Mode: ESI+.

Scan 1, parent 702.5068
561.489, int 100 "C36H65O4+"; 562.490, int 42; 563.502, int 12 "C36H67O4+"; 699.476, int 5
ID: PE 33:2, C38H72NO8P, [M+H]+; phosphatidylethanolamine by its class-specific fragments. Observed at 541 s.

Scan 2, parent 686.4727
83.084, int 3; 95.086, int 6 "C7H11+"; 97.101, int 3 "C7H13+"; 109.102, int 4 "C8H13+"; 120.965, int 19; 135.122, int 2; 164.009, int 47 "C2H8NNaO4P+"; 182.016, int 2; 211.207, int 4 "C14H27O+"; 243.142, int 3; 280.267, int 3; 303.097, int 2 "C11H21NaO6P+"; 313.282, int 2; 356.216, int 3; 387.191, int 5 "C17H33NaO6P+"; 454.301, int 2; 523.472, int 6; 544.287, int 2; 545.451, int 8 "C33H62NaO4+"; 546.461, int 4; 547.470, int 4 "C33H64NaO4+"; 548.471, int 3; 549.490, int 39; 550.492, int 9; 643.434, int 26 "C33H65NaO8P+"; 644.433, int 4; 684.489, int 2; 686.476, int 100 "C35H70NNaO8P+ (precursor)"
ID: Likely formula C35H70NO8P ([M+Na]+, ion C35H70NNaO8P+). Observed at 550 s.

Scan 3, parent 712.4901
109.101, int 3 "C8H13+"; 120.966, int 13; 121.100, int 3; 135.117, int 3 "C10H15+"; 164.009, int 32 "C2H8NNaO4P+"; 280.260, int 2 "C16H35NNaO+"; 549.490, int 4 "C35H65O4+"; 571.472, int 7 "C35H64NaO4+"; 572.479, int 3; 575.504, int 61; 576.507, int 14; 669.445, int 18 "C35H67NaO8P+"; 670.450, int 7; 712.490, int 100 "C37H72NNaO8P+ (precursor)"
ID: Likely formula C37H72NO8P ([M+Na]+, ion C37H72NNaO8P+). Observed at 593 s.

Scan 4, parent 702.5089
95.084, int 9; 120.967, int 11; 121.101, int 4 "C9H13+"; 164.008, int 8; 280.261, int 6; 561.486, int 100 "C36H65O4+"; 562.490, int 43; 563.503, int 26 "C36H67O4+"; 564.511, int 12; 656.427, int 6; 699.479, int 25; 700.480, int 7
ID: Lipid: PE 33:2 (C38H72NO8P, [M+H]+). Only the total of carbons and double bonds is known. Observed at 535 s.

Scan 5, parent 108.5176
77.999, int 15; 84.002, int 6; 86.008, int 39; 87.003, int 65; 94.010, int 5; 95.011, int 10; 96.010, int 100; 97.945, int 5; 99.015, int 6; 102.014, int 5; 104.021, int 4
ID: Unknown. Observed at 604 s.

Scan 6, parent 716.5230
120.965, int 4; 164.009, int 7; 280.264, int 4 "C18H34NO+"; 575.504, int 100 "C37H67O4+"; 576.508, int 42; 577.513, int 11; 670.452, int 5; 712.493, int 4; 713.492, int 21; 714.497, int 7; 716.521, int 4 "C39H75NO8P+ (precursor)"
ID: Lipid: PE 34:2 (C39H74NO8P, [M+H]+). Observed at 600 s.

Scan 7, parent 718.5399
83.083, int 5; 95.084, int 13; 195.006, int 8 "C5H8O6P+"; 282.278, int 9 "C18H36NO+"; 283.285, int 4; 308.296, int 9 "C20H38NO+"; 575.503, int 38 "C37H67O4+"; 576.501, int 13 "C36H66NO4+"; 577.435, int 4; 577.519, int 100 "C37H69O4+"; 578.523, int 42; 579.532, int 10 "C37H71O4+"; 715.457, int 6
ID: [M+H]+ of PE 34:1, C39H76NO8P (rule-based lipid annotation). Sum composition; the individual chains are not resolved. Observed at 551 s.

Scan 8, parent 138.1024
80.050, int 55 "C5H6N+"; 80.946, int 50; 83.059, int 65; 93.055, int 65; 109.076, int 63 "C6H9N2+"; 122.071, int 100 "C6H8N3+"
ID: Likely formula C7H11N3 ([M+H]+, ion C7H12N3+). Observed at 538 s.
Chance of each structure for C7H11N3 [M+H]+: N-methyl-2-(5-methylimidazol-1-yl)ethenamine, CNC=Cn1cncc1C 0.14; 2-methyl-4,5,6,7-tetrahydropyrazolo[4,3-c]pyridine, Cn1cc2c(n1)CCNC2 0.03; something else 0.83

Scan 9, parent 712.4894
81.070, int 3 "C6H9+"; 120.966, int 9; 164.008, int 32 "C2H8NNaO4P+"; 549.488, int 5; 550.495, int 3; 571.468, int 6 "C35H64NaO4+"; 575.505, int 52; 576.507, int 11; 669.446, int 16 "C35H67NaO8P+"; 670.448, int 5; 712.488, int 100 "C37H72NNaO8P+ (precursor)"
ID: Likely formula C37H72NO8P ([M+Na]+, ion C37H72NNaO8P+). Class: Glycerophospholipids. Observed at 595 s.

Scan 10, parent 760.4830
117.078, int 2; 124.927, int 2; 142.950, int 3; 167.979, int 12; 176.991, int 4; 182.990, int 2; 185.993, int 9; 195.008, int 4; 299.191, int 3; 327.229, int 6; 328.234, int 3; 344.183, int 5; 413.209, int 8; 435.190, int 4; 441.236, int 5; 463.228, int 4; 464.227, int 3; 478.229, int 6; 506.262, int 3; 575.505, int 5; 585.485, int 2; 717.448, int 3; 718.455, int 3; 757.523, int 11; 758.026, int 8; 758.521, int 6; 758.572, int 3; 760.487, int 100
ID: Unknown. Observed at 588 s.

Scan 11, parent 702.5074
561.488, int 100 "C36H65O4+"; 562.492, int 38; 563.502, int 13 "C36H67O4+"; 699.477, int 4
ID: PE 33:2, C38H72NO8P, [M+H]+; phosphatidylethanolamine by its class-specific fragments. Only the total of carbons and double bonds is known. Observed at 545 s.

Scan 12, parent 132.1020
86.097, int 100 "C5H12N+"; 87.091, int 5; 87.102, int 7; 108.017, int 9; 132.103, int 38 "C6H14NO2+ (precursor)"
ID: Likely formula C6H13NO2 ([M+H]+, ion C6H14NO2+). Class: Carboxylic acids and derivatives. Observed at 553 s.
Chance of each structure for C6H13NO2 [M+H]+: Leucine, CC(C)CC(N)C(=O)O 0.34; something else 0.66

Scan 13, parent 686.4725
83.088, int 3; 85.103, int 4; 95.086, int 4 "C7H11+"; 120.966, int 22; 164.009, int 53 "C2H8NNaO4P+"; 239.236, int 6 "C16H31O+"; 311.255, int 4 "C17H36NaO3+"; 313.273, int 5 "C19H37O3+"; 523.475, int 13 "C33H63O4+"; 524.460, int 3; 545.457, int 14; 547.473, int 7; 548.478, int 5; 549.487, int 73 "C33H66NaO4+"; 550.485, int 16 "C34H64NO4+"; 551.471, int 4 "C34H63O5+"; 563.456, int 3 "C33H65NaO3P+"; 643.429, int 25 "C33H65NaO8P+"; 644.435, int 12; 684.436, int 3; 686.474, int 100 "C35H70NNaO8P+ (precursor)"
ID: Likely formula C35H70NO8P ([M+Na]+, ion C35H70NNaO8P+). Observed at 547 s.

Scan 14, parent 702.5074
561.488, int 100 "C36H65O4+"; 562.490, int 40; 563.501, int 23 "C36H67O4+"; 564.504, int 5; 699.477, int 10
ID: PE 33:2, C38H72NO8P, [M+H]+; phosphatidylethanolamine by its class-specific fragments. Observed at 537 s.

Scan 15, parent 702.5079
561.488, int 100 "C36H65O4+"; 562.492, int 40; 563.499, int 13; 699.477, int 5
ID: [M+H]+ of PE 33:2, C38H72NO8P (rule-based lipid annotation). Observed at 540 s.

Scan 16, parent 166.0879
103.056, int 5; 120.081, int 100 "C8H10N+"; 121.083, int 6; 124.087, int 15; 131.050, int 5 "C9H7O+"
ID: The ion is best explained as C9H12NO2+. Observed at 590 s.

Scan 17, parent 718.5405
95.084, int 7; 123.115, int 5; 195.006, int 7 "C5H8O6P+"; 308.295, int 4 "C20H38NO+"; 313.274, int 5 "C19H37O3+"; 575.503, int 26 "C37H67O4+"; 576.507, int 12; 577.519, int 100 "C37H69O4+"; 578.522, int 43; 579.530, int 10
ID: [M+H]+ of PE 34:1, C39H76NO8P (rule-based lipid annotation). Observed at 549 s.

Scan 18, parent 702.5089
561.489, int 100 "C36H65O4+"; 562.492, int 36; 563.502, int 15 "C36H67O4+"; 564.509, int 4; 699.478, int 7
ID: Level 3: PE 33:2 | C38H72NO8P | [M+H]+. Observed at 538 s.

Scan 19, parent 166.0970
84.047, int 5; 120.080, int 48; 121.083, int 11; 124.087, int 67 "C6H10N3+"; 125.072, int 4 "C6H9N2O+"; 138.103, int 3 "C7H12N3+"; 139.126, int 3; 148.086, int 3 "C8H10N3+"; 149.056, int 5; 166.098, int 100 "C8H12N3O+ (precursor)"
ID: Likely formula C8H11N3O ([M+H]+, ion C8H12N3O+). Observed at 550 s.
Chance of each structure for C8H11N3O [M+H]+: N-(2,5-dimethylpyrimidin-4-yl)acetamide, CC(=O)Nc1nc(C)ncc1C (in silico) 0.08; N-(4,6-dimethylpyrimidin-2-yl)acetamide, CC(=O)Nc1nc(C)cc(C)n1 0.03; something else 0.89

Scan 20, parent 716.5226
120.966, int 4; 164.008, int 9; 575.505, int 100 "C37H67O4+"; 576.508, int 40; 577.513, int 9; 670.448, int 5; 712.491, int 4; 713.494, int 24; 714.500, int 7
ID: Level 3: PE 34:2 | C39H74NO8P | [M+H]+. Observed at 599 s.

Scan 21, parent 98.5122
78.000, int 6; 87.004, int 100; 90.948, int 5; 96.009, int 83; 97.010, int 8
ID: Not annotated. Observed at 612 s.

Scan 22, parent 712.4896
81.069, int 1 "C6H9+"; 83.085, int 1 "C6H11+"; 95.086, int 3 "C7H11+"; 120.966, int 12; 145.999, int 1; 164.009, int 31 "C2H8NNaO4P+"; 549.487, int 6; 571.473, int 6; 572.477, int 2; 575.507, int 4; 576.509, int 1; 589.476, int 1 "C35H67NaO3P+"; 669.447, int 19 "C35H67NaO8P+"; 670.452, int 8; 671.460, int 1 "C35H69NaO8P+"; 709.458, int 4; 710.477, int 2; 712.488, int 100 "C37H72NNaO8P+ (precursor)"
ID: Likely formula C37H72NO8P ([M+Na]+, ion C37H72NNaO8P+). Class: Glycerophospholipids. Observed at 562 s.

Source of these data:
Species: Escherichia coli
Acquired on: maXis 4G
Preparation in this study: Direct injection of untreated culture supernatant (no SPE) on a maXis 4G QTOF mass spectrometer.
Method: direct injection, maXis 4G
Material: culture supernatant
Extract: untreated, no SPE
Setting: American Gut bloom isolates
Dataset: AMG Bloom Attack untreated supernatant
Tags: bloom, bacteria, cultures
